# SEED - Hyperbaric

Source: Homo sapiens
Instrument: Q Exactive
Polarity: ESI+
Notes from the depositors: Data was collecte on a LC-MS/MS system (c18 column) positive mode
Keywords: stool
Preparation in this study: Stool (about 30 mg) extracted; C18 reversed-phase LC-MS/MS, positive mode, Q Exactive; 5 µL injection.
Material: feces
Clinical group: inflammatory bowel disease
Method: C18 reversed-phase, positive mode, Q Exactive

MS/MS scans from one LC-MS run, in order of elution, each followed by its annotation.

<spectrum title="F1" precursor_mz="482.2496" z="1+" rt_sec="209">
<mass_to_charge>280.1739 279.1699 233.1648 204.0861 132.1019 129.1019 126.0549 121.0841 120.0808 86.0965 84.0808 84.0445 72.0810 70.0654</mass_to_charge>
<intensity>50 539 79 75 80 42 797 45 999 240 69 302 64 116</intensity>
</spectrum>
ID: Ion C23H36N3O8+, likely [M+H]+ of C23H35N3O8; structure open. Likely class: Carboxylic acids and derivatives. Estimated probability 0.95.
Fragment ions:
70.0654: C4H8N+
72.0810: C4H10N+
84.0445: C4H6NO+
84.0808: C5H10N+
86.0965: C5H12N+
120.0808: C8H10N+
126.0549: C6H8NO2+
129.1019: C6H13N2O+
132.1019: C6H14NO2+
204.0861: C8H14NO5+
233.1648: C14H21N2O+
279.1699: C15H23N2O3+

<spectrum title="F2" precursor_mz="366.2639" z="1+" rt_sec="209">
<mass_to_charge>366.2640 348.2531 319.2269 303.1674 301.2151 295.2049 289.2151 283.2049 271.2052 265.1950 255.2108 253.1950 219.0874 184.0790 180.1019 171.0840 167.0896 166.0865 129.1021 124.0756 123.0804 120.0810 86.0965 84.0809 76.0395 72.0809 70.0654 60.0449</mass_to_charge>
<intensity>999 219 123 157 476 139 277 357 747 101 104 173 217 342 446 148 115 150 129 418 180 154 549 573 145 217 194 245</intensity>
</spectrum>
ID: Composition C21H36NO4+; not identified further. Estimated probability 1.00.
Chance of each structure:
17alpha,21-Dihydroxypregnenolone, CC12CCC(O)CC1=CCC1C2CCC2(C)C1CCC2(O)C(=O)CO as [M+NH4]+ (0.24)
CCCCCCCCCCCCNC(Cc1ccc(O)c(O)c1)C(=O)O as [M+H]+ (0.07)
none of these (0.69)
Fragment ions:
60.0449: C2H6NO+
70.0654: C4H8N+
72.0809: C4H10N+
76.0395: C2H6NO2+
84.0809: C5H10N+
86.0965: C5H12N+
120.0810: C8H10N+
123.0804: C8H11O+
124.0756: C7H10NO+
166.0865: C9H12NO2+
180.1019: C10H14NO2+ loss of C11H22O2
253.1950: C19H25+ loss of C2H11NO4
255.2108: C19H27+ loss of C2H9NO4
265.1950: C20H25+ loss of CH11NO4
271.2052: C19H27O+ loss of C2H9NO3
283.2049: C20H27O+ loss of CH9NO3
289.2151: C19H29O2+ loss of C2H7NO2
295.2049: C21H27O+ loss of H9NO3
301.2151: C20H29O2+ loss of CH7NO2
319.2269: C20H31O3+ loss of CH5NO
348.2531: C21H34NO3+ loss of H2O
366.2640: precursor

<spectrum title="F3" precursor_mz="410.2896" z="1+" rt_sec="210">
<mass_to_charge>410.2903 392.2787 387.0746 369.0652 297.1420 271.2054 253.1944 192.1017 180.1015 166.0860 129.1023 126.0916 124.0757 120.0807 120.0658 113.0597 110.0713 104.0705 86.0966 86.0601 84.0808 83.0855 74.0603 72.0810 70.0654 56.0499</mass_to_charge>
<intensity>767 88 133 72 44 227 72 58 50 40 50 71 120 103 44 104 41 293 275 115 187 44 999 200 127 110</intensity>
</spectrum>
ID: Tentative composition C23H40NO5+. Estimated probability 0.60.
Fragment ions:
56.0499: C3H6N+
70.0654: C4H8N+
72.0810: C4H10N+
74.0603: C3H8NO+
83.0855: C6H11+
84.0808: C5H10N+
86.0601: C4H8NO+
86.0966: C5H12N+
104.0705: C4H10NO2+
113.0597: C6H9O2+
120.0658: C4H10NO3+
120.0807: C8H10N+
124.0757: C7H10NO+
126.0916: C7H12NO+
166.0860: C9H12NO2+
180.1015: C10H14NO2+
192.1017: C11H14NO2+
392.2787: C23H38NO4+ loss of H2O
410.2903: precursor

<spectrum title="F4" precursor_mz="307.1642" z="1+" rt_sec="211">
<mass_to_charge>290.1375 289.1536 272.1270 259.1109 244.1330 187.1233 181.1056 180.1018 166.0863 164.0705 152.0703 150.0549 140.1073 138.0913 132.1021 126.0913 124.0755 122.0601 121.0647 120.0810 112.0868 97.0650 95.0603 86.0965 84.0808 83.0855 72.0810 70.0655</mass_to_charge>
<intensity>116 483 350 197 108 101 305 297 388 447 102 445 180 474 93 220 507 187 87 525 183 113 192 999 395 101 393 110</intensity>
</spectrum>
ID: Tentative composition C16H23N2O4+. Estimated probability 0.75.
Fragment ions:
70.0655: C4H8N+
72.0810: C4H10N+
83.0855: C6H11+
84.0808: C5H10N+
86.0965: C5H12N+
95.0603: C5H7N2+
97.0650: C6H9O+
120.0810: C8H10N+ loss of C8H13NO4
121.0647: C8H9O+ loss of C8H14N2O3
122.0601: C7H8NO+ loss of C9H15NO3
124.0755: C7H10NO+ loss of C9H13NO3
126.0913: C7H12NO+ loss of C9H11NO3
132.1021: C6H14NO2+ loss of C10H9NO2
138.0913: C8H12NO+ loss of C8H11NO3
140.1073: C8H14NO+ loss of C8H9NO3
150.0549: C8H8NO2+ loss of C8H15NO2
152.0703: C8H10NO2+ loss of C8H13NO2
164.0705: C9H10NO2+ loss of C7H13NO2
166.0863: C9H12NO2+ loss of C7H11NO2
180.1018: C10H14NO2+ loss of C6H9NO2
187.1233: C12H15N2+ loss of C4H8O4
244.1330: C15H18NO2+ loss of CH5NO2
272.1270: C16H18NO3+ loss of H2O + NH3
289.1536: C16H21N2O3+ loss of H2O
290.1375: C16H20NO4+ loss of NH3

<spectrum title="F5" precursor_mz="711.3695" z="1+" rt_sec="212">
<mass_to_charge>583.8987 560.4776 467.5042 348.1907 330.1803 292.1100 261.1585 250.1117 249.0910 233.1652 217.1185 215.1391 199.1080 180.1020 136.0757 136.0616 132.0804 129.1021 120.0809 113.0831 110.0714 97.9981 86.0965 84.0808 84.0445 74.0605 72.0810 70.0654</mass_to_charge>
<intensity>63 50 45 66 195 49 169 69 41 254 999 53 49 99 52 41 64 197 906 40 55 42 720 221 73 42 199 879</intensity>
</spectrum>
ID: Ion C36H51N6O9+, likely [M+H]+ of C36H50N6O9; structure open. Likely class: Polypeptides. Estimated probability 0.97.
Fragment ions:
70.0654: C4H8N+
72.0810: C4H10N+
74.0605: C3H8NO+
84.0445: C4H6NO+
84.0808: C5H10N+
86.0965: C5H12N+
110.0714: C5H8N3+
120.0809: C8H10N+
129.1021: C6H13N2O+
132.0804: C9H10N+
136.0616: C5H6N5+
136.0757: C8H10NO+
180.1020: C10H14NO2+
199.1080: C9H15N2O3+
215.1391: C10H19N2O3+
217.1185: C9H17N2O4+
233.1652: C14H21N2O+
249.0910: C17H13O2+
261.1585: C13H19N5O+•
292.1100: C5H18N5O9+
330.1803: C18H24N3O3+

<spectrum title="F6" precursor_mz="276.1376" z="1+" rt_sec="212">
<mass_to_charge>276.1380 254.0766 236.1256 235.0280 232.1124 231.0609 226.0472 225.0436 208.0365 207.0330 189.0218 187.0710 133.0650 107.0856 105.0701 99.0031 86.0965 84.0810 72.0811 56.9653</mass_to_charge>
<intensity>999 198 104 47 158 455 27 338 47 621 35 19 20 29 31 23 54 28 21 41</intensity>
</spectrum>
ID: Unknown.

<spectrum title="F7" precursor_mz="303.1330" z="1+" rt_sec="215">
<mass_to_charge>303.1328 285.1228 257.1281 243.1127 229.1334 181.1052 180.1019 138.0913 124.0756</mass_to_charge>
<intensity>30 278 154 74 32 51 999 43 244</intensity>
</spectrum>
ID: Composition C16H19N2O4+; not identified further. Estimated probability 0.99.
Fragment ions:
124.0756: C7H10NO+ loss of C9H9NO3
138.0913: C8H12NO+ loss of C8H7NO3
180.1019: C10H14NO2+ loss of C6H5NO2
243.1127: C14H15N2O2+ loss of C2H4O2
257.1281: C15H17N2O2+ loss of CH2O2
285.1228: C16H17N2O3+ loss of H2O
303.1328: precursor

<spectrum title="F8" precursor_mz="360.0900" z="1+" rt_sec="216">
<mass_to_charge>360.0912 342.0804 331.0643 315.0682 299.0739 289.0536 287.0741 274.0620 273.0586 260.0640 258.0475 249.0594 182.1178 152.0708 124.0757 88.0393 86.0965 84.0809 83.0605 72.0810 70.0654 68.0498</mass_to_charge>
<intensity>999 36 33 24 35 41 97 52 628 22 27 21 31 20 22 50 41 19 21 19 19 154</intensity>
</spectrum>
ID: Ion C18H16ClFN3O2+, likely [M+H]+ of C18H15ClFN3O2; structure open. Estimated probability 0.92.
Fragment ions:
68.0498: C4H6N+
88.0393: C3H6NO2+
258.0475: C15H10ClFN+ loss of C3H6N2O2
273.0586: C15H11ClFN2+ loss of C3H5NO2
287.0741: C16H13ClFN2+ loss of C2H3NO2
299.0739: C17H13ClFN2+ loss of CH3NO2
331.0643: C17H13ClFN2O2+ loss of CH3N
342.0804: C18H14ClFN3O+ loss of H2O
360.0912: precursor
